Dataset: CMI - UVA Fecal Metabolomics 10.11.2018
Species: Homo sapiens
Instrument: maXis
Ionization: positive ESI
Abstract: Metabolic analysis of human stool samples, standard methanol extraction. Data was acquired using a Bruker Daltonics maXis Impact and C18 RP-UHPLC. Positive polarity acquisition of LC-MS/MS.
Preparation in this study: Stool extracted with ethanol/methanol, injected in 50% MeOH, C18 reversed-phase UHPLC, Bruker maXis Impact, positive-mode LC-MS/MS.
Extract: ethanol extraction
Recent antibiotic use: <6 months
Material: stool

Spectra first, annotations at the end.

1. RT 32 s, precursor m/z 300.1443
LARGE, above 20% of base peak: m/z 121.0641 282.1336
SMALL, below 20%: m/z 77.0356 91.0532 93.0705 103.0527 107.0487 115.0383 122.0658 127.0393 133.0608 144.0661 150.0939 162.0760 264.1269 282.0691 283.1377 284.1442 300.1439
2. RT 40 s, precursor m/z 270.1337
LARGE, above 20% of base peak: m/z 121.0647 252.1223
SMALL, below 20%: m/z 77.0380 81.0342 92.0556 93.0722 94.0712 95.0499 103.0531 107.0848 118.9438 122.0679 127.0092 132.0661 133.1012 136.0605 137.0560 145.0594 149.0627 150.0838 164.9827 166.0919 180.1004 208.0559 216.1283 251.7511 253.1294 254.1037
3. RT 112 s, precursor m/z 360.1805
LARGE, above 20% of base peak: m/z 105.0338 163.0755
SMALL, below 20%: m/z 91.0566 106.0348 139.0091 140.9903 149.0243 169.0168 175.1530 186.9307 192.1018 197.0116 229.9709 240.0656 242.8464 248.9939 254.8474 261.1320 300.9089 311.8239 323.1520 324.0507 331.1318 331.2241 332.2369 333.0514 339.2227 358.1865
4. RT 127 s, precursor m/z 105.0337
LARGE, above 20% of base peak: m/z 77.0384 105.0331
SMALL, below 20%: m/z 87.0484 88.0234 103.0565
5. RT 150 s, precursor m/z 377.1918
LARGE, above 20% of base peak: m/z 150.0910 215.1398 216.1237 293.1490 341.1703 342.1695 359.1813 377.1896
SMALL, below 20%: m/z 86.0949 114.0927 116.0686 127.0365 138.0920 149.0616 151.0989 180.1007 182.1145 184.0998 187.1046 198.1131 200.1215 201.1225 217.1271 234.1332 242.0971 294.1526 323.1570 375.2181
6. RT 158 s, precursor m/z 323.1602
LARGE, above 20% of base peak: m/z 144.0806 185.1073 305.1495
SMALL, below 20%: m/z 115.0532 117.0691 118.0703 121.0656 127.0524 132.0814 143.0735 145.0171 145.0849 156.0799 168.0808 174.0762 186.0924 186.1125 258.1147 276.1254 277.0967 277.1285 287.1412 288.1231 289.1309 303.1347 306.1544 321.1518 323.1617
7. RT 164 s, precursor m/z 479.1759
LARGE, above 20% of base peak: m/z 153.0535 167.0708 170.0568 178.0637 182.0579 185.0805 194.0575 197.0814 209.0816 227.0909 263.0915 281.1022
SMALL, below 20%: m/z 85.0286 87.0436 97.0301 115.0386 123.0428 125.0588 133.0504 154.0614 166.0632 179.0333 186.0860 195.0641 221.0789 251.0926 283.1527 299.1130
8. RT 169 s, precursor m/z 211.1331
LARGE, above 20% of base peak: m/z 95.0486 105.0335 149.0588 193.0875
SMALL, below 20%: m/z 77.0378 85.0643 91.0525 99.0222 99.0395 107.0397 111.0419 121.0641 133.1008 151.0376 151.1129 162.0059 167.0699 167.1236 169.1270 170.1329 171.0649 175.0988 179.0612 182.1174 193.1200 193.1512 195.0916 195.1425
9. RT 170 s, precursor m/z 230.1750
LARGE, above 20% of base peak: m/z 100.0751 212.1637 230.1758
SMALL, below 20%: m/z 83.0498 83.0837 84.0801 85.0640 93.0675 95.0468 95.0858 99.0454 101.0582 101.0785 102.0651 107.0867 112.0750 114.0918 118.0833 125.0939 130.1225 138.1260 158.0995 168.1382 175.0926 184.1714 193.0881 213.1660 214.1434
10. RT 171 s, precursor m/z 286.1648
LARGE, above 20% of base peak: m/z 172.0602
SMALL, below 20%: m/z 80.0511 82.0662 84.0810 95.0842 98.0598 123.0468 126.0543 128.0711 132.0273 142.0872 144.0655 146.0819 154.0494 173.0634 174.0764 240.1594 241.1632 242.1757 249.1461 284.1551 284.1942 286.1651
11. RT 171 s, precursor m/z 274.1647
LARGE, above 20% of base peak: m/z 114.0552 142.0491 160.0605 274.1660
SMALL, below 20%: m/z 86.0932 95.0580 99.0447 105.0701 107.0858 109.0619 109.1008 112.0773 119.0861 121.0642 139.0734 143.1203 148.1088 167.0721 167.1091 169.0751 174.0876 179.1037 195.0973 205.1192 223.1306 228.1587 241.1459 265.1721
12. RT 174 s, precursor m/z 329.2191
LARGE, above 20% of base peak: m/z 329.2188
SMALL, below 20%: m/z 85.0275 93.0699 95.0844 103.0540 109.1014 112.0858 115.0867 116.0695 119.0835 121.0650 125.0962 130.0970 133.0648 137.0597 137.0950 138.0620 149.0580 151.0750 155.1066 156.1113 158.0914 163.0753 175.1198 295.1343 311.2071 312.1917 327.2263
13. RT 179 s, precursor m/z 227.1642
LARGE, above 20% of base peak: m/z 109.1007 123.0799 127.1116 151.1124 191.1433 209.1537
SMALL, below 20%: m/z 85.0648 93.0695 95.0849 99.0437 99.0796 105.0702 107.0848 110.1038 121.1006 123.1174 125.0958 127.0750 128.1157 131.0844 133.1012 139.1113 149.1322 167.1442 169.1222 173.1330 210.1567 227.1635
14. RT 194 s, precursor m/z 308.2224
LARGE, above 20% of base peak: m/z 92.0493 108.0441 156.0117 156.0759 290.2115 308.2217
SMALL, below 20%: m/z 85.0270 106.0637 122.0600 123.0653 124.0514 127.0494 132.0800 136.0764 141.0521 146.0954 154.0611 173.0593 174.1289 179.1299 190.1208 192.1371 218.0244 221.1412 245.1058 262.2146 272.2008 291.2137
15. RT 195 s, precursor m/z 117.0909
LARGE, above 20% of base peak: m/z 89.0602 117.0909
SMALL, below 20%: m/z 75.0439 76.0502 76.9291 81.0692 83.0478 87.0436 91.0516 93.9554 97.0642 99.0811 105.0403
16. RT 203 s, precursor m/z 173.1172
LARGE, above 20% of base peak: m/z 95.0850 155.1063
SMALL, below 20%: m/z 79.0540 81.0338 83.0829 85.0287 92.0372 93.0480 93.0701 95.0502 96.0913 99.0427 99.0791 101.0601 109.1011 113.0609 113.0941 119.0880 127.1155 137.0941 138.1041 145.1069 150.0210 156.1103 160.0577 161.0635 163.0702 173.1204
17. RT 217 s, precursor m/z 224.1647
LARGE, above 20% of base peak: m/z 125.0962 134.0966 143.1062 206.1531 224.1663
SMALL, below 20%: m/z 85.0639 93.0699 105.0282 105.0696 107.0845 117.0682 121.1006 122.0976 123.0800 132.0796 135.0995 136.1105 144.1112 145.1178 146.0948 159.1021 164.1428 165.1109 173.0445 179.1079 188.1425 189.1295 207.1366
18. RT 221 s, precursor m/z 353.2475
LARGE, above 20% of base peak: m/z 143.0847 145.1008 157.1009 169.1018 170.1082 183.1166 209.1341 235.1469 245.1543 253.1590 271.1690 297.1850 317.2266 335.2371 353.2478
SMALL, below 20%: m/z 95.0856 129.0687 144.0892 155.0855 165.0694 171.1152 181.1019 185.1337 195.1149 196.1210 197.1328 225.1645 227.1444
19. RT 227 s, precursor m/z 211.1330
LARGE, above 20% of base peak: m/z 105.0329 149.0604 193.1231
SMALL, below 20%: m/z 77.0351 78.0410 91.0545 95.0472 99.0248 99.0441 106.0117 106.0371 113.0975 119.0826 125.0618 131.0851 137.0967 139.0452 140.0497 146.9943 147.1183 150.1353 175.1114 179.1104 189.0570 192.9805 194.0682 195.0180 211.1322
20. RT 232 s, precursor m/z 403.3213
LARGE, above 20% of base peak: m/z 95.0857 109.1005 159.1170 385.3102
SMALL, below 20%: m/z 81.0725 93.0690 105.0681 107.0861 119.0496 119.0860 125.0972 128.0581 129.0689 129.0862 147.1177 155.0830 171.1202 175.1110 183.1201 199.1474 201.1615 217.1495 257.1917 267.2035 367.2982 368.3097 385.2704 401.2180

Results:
1 (300.1443): C14H22NO6+; most likely C14H21NO6 as [M+H]+. No structure assigned.
Possible structures for C14H21NO6 [M+H]+ (probability): Oc1ccc(CCNCC2(O)OCC(O)C(O)C2O)cc1 (in silico): 6%; OCC1OC(O)(CNCCc2ccc(O)cc2)C(O)C1O (in silico): 5%; other: 89%
Peak formulas, by exact mass: m/z 121.0641 C8H9O+; m/z 144.0661 C6H10NO3+; m/z 162.0760 C6H12NO4+; m/z 282.1336 C14H20NO5+ loss of H2O; m/z 300.1439 precursor
2 (270.1337): C13H20NO5+; most likely C13H19NO5 as [M+H]+. No structure assigned.
Peak formulas, by exact mass: m/z 121.0647 C8H9O+; m/z 132.0661 C5H10NO3+; m/z 252.1223 C13H18NO4+ loss of H2O
3 (360.1805): Ion formula C20H26NO5+; adduct and structure open.
Peak formulas, by exact mass: m/z 105.0338 C7H5O+; m/z 163.0755 C10H11O2+; m/z 192.1018 C11H14NO2+
4 (105.0337): Ion formula C7H5O+; adduct and structure open.
Possible structures (probability): hept-2-en-4,6-diynal, C#CC#CC=CC=O as [M+H]+: 24%; bicyclo[4.1.0]hepta-1,3,5-trien-7-one, O=c1c2ccccc12 as [M+H]+: 6%; 4-hydroxybenzaldehyde, O=Cc1ccc(O)cc1 as [M+H-H2O]+: 4%; 2-Hydroxybenzaldehyde, O=Cc1ccccc1O as [M+H-H2O]+: 3%; other: 63%
Peak formulas, by exact mass: m/z 77.0384 C6H5+ loss of CO; m/z 105.0331 precursor
5 (377.1918): C16H29N2O8+; most likely C16H28N2O8 as [M+H]+. No structure assigned. Likely class: Carboxylic acids and derivatives.
Possible structures for C16H28N2O8 [M+H]+ (probability): CC(C)C(NCC(=O)C(O)C(O)C(O)CO)C(=O)N1CCCC1C(=O)O (in silico): 14%; other: 86%
Peak formulas, by exact mass: m/z 138.0920 C8H12NO+; m/z 150.0910 C9H12NO+; m/z 180.1007 C10H14NO2+; m/z 184.0998 C12H12N2+•; m/z 201.1225 C9H17N2O3+; m/z 234.1332 C10H20NO5+; m/z 293.1490 C15H21N2O4+ loss of CH8O4; m/z 341.1703 C16H25N2O6+ loss of 2 H2O; m/z 359.1813 C16H27N2O7+ loss of H2O; m/z 377.1896 precursor
6 (323.1602): C16H23N2O5+; most likely C16H22N2O5 as [M+H]+. No structure assigned.
Possible structures for C16H22N2O5 [M+H]+ (probability): OCC1OC(O)C(NCCc2c[nH]c3ccccc23)C(O)C1O (in silico): 12%; NCCc1cn(C2OC(CO)C(O)C(O)C2O)c2ccccc12: 6%; OCC1OC(NCCc2c[nH]c3ccccc23)C(O)C(O)C1O (in silico): 4%; other: 78%
Peak formulas, by exact mass: m/z 115.0532 C9H7+; m/z 117.0691 C9H9+; m/z 144.0806 C10H10N+; m/z 156.0799 C11H10N+; m/z 174.0762 C7H12NO4+; m/z 185.1073 C12H13N2+; m/z 288.1231 C16H18NO4+ loss of H2O + NH3; m/z 305.1495 C16H21N2O4+ loss of H2O; m/z 323.1617 precursor
7 (479.1759): Putatively Kelampayoside A (C20H30O13, [M+H]+): OC1C(Oc2cc(OC)c(OC)c(OC)c2)OC(COC2OCC(O)(CO)C2O)C(O)C1O Ambiguous: 2-[(3,4,5-trihydroxyoxan-2-yl)oxymethyl]-6-(3,4,5-trimethoxyphenoxy)oxane-3,4,5-triol (COc1cc(OC2OC(COC3OCC(O)C(O)C3O)C(O)C(O)C2O)cc(OC)c1OC) fits too. Compound class: Organooxygen compounds.
Peak formulas, by exact mass: m/z 85.0286 C4H5O2+; m/z 87.0436 C4H7O2+; m/z 115.0386 C5H7O3+; m/z 125.0588 C7H9O2+; m/z 153.0535 C8H9O3+; m/z 154.0614 C8H10O3+•; m/z 167.0708 C9H11O3+; m/z 170.0568 C8H10O4+•; m/z 182.0579 C9H10O4+•; m/z 185.0805 C9H13O4+; m/z 194.0575 C10H10O4+•; m/z 195.0641 C10H11O4+; m/z 197.0814 C10H13O4+; m/z 227.0909 C11H15O5+; m/z 263.0915 C14H15O5+; m/z 281.1022 C14H17O6+; m/z 299.1130 C14H19O7+
8 (211.1331): Ion formula C12H19O3+; adduct and structure open.
Peak formulas, by exact mass: m/z 77.0378 C6H5+; m/z 85.0643 C5H9O+; m/z 95.0486 C6H7O+; m/z 105.0335 C7H5O+; m/z 121.0641 C8H9O+ loss of C4H10O2; m/z 133.1008 C10H13+ loss of C2H6O3; m/z 149.0588 C9H9O2+ loss of C3H10O; m/z 167.0699 C9H11O3+ loss of C3H8
9 (230.1750): Ion formula C12H24NO3+; adduct and structure open.
Peak formulas, by exact mass: m/z 83.0498 C5H7O+; m/z 84.0801 C5H10N+; m/z 95.0858 C7H11+; m/z 100.0751 C5H10NO+; m/z 112.0750 C6H10NO+; m/z 114.0918 C6H12NO+; m/z 130.1225 C7H16NO+; m/z 168.1382 C10H18NO+ loss of C2H6O2; m/z 212.1637 C12H22NO2+ loss of H2O; m/z 214.1434 C11H20NO3+ loss of CH4; m/z 230.1758 precursor
10 (286.1648): C14H24NO5+; most likely C14H23NO5 as [M+H]+. No structure assigned. Likely class: Carboxylic acids and derivatives.
Peak formulas, by exact mass: m/z 128.0711 C6H10NO2+; m/z 144.0655 C6H10NO3+; m/z 172.0602 C7H10NO4+; m/z 174.0764 C7H12NO4+; m/z 240.1594 C13H22NO3+ loss of CH2O2; m/z 286.1651 precursor
11 (274.1647): Ion formula C13H24NO5+; adduct and structure open.
Peak formulas, by exact mass: m/z 99.0447 C5H7O2+; m/z 105.0701 C8H9+; m/z 107.0858 C8H11+; m/z 109.1008 C8H13+; m/z 114.0552 C5H8NO2+; m/z 119.0861 C9H11+; m/z 121.0642 C8H9O+; m/z 142.0491 C6H8NO3+; m/z 160.0605 C6H10NO4+; m/z 228.1587 C12H22NO3+ loss of CH2O2; m/z 274.1660 precursor
12 (329.2191): C15H29N4O4+; most likely C15H28N4O4 as [M+H]+. No structure assigned. Likely class: Carboxylic acids and derivatives.
Peak formulas, by exact mass: m/z 85.0275 C4H5O2+; m/z 93.0699 C7H9+; m/z 95.0844 C7H11+; m/z 103.0540 C8H7+; m/z 109.1014 C8H13+; m/z 112.0858 C5H10N3+; m/z 115.0867 C5H11N2O+; m/z 121.0650 C8H9O+; m/z 125.0962 C8H13O+; m/z 130.0970 C5H12N3O+; m/z 133.0648 C9H9O+; m/z 137.0597 C8H9O2+; m/z 137.0950 C9H13O+; m/z 149.0580 C7H7N3O+•; m/z 151.0750 C9H11O2+; m/z 155.1066 C9H15O2+; m/z 158.0914 C6H12N3O2+; m/z 163.0753 C10H11O2+; m/z 311.2071 C15H27N4O3+ loss of H2O; m/z 312.1917 C15H26N3O4+ loss of NH3; m/z 329.2188 precursor
13 (227.1642): C13H23O3+; most likely C13H22O3 as [M+H]+. No structure assigned.
Possible structures for C13H22O3 [M+H]+ (probability): 6,6-dimethyl-2,5,10-undecanetrione, CC(=O)CCCC(C)(C)C(=O)CCC(C)=O: 19%; other: 81%
Peak formulas, by exact mass: m/z 85.0648 C5H9O+; m/z 93.0695 C7H9+; m/z 95.0849 C7H11+; m/z 99.0437 C5H7O2+; m/z 99.0796 C6H11O+; m/z 105.0702 C8H9+; m/z 107.0848 C8H11+; m/z 109.1007 C8H13+; m/z 121.1006 C9H13+; m/z 123.0799 C8H11O+; m/z 123.1174 C9H15+; m/z 125.0958 C8H13O+; m/z 127.0750 C7H11O2+; m/z 127.1116 C8H15O+; m/z 131.0844 C10H11+ loss of C3H12O3; m/z 133.1012 C10H13+ loss of C3H10O3; m/z 139.1113 C9H15O+ loss of C4H8O2; m/z 149.1322 C11H17+ loss of C2H6O3; m/z 151.1124 C10H15O+ loss of C3H8O2; m/z 169.1222 C10H17O2+ loss of C3H6O; m/z 173.1330 C13H17+ loss of 3 H2O; m/z 191.1433 C13H19O+ loss of 2 H2O; m/z 209.1537 C13H21O2+ loss of H2O; m/z 227.1635 precursor
14 (308.2224): C18H30NO3+; most likely C18H29NO3 as [M+H]+. No structure assigned.
Peak formulas, by exact mass: m/z 92.0493 C6H6N+; m/z 108.0441 C6H6NO+; m/z 122.0600 C7H8NO+; m/z 132.0800 C9H10N+; m/z 136.0764 C8H10NO+; m/z 192.1371 C12H18NO+; m/z 272.2008 C18H26NO+ loss of 2 H2O; m/z 290.2115 C18H28NO2+ loss of H2O; m/z 308.2217 precursor
15 (117.0909): C6H13O2+; most likely C6H12O2 as [M+H]+. No structure assigned. Likely class: Fatty Acyls.
Possible structures for C6H12O2 [M+H]+ (probability): hexanoate, CCCCCC(=O)O: 37%; 4-Methylvaleric acid, CC(C)CCC(=O)O: 7%; 2-Methylvaleric Acid, CCCC(C)C(=O)O: 4%; 2,2-dimethylbutyric acid, CCC(C)(C)C(=O)O: 3%; 2-ethylbutyric acid, CCC(CC)C(=O)O: 3%; other: 46%
Peak formulas, by exact mass: m/z 75.0439 C3H7O2+ loss of C3H6; m/z 81.0692 C6H9+ loss of 2 H2O; m/z 87.0436 C4H7O2+ loss of C2H6; m/z 89.0602 C4H9O2+ loss of C2H4; m/z 99.0811 C6H11O+ loss of H2O; m/z 117.0909 precursor
16 (173.1172): C9H17O3+; most likely C9H16O3 as [M+H]+. No structure assigned.
Possible structures for C9H16O3 [M+H]+ (probability): 4-oxononanoic acid, CCCCCC(=O)CCC(=O)O: 20%; 6-(2-hydroxybutyl)oxan-2-one, CCC(O)CC1CCCC(=O)O1: 6%; other: 74%
Peak formulas, by exact mass: m/z 85.0287 C4H5O2+ loss of C5H12O; m/z 93.0701 C7H9+ loss of C2H8O3; m/z 95.0850 C7H11+ loss of C2H6O3; m/z 101.0601 C5H9O2+ loss of C4H8O; m/z 109.1011 C8H13+ loss of CH2O2 + H2O; m/z 155.1063 C9H15O2+ loss of H2O
17 (224.1647): C13H22NO2+; most likely C13H21NO2 as [M+H]+. No structure assigned.
Peak formulas, by exact mass: m/z 85.0639 C5H9O+; m/z 93.0699 C7H9+; m/z 105.0696 C8H9+; m/z 107.0845 C8H11+; m/z 121.1006 C9H13+; m/z 123.0800 C8H11O+; m/z 125.0962 C8H13O+ loss of C5H9NO; m/z 134.0966 C9H12N+ loss of C4H10O2; m/z 143.1062 C8H15O2+ loss of C5H7N; m/z 164.1428 C11H18N+ loss of C2H4O2; m/z 188.1425 C13H18N+ loss of 2 H2O; m/z 206.1531 C13H20NO+ loss of H2O; m/z 207.1366 C13H19O2+ loss of NH3; m/z 224.1663 precursor
18 (353.2475): Ion formula C24H33O2+; adduct and structure open. Likely class: Steroids and steroid derivatives.
Peak formulas, by exact mass: m/z 95.0856 C7H11+; m/z 129.0687 C10H9+; m/z 143.0847 C11H11+; m/z 145.1008 C11H13+; m/z 155.0855 C12H11+; m/z 157.1009 C12H13+; m/z 165.0694 C13H9+; m/z 169.1018 C13H13+; m/z 170.1082 C13H14+•; m/z 183.1166 C14H15+; m/z 197.1328 C15H17+; m/z 235.1469 C18H19+; m/z 253.1590 C18H21O+; m/z 271.1690 C18H23O2+ loss of C6H10; m/z 297.1850 C20H25O2+ loss of C4H8; m/z 317.2266 C24H29+ loss of 2 H2O; m/z 335.2371 C24H31O+ loss of H2O; m/z 353.2478 precursor
19 (211.1330): Ion formula C12H19O3+; adduct and structure open.
Peak formulas, by exact mass: m/z 91.0545 C7H7+; m/z 99.0441 C5H7O2+; m/z 105.0329 C7H5O+; m/z 131.0851 C10H11+ loss of C2H8O3; m/z 137.0967 C9H13O+ loss of C3H6O2; m/z 149.0604 C9H9O2+ loss of C3H10O; m/z 175.1114 C12H15O+ loss of 2 H2O; m/z 211.1322 precursor
20 (403.3213): Ion formula C26H43O3+; adduct and structure open.
Peak formulas, by exact mass: m/z 93.0690 C7H9+; m/z 95.0857 C7H11+; m/z 107.0861 C8H11+; m/z 109.1005 C8H13+; m/z 119.0496 C8H7O+; m/z 119.0860 C9H11+; m/z 129.0689 C10H9+; m/z 159.1170 C12H15+; m/z 175.1110 C12H15O+; m/z 199.1474 C15H19+; m/z 367.2982 C26H39O+ loss of 2 H2O; m/z 385.3102 C26H41O2+ loss of H2O
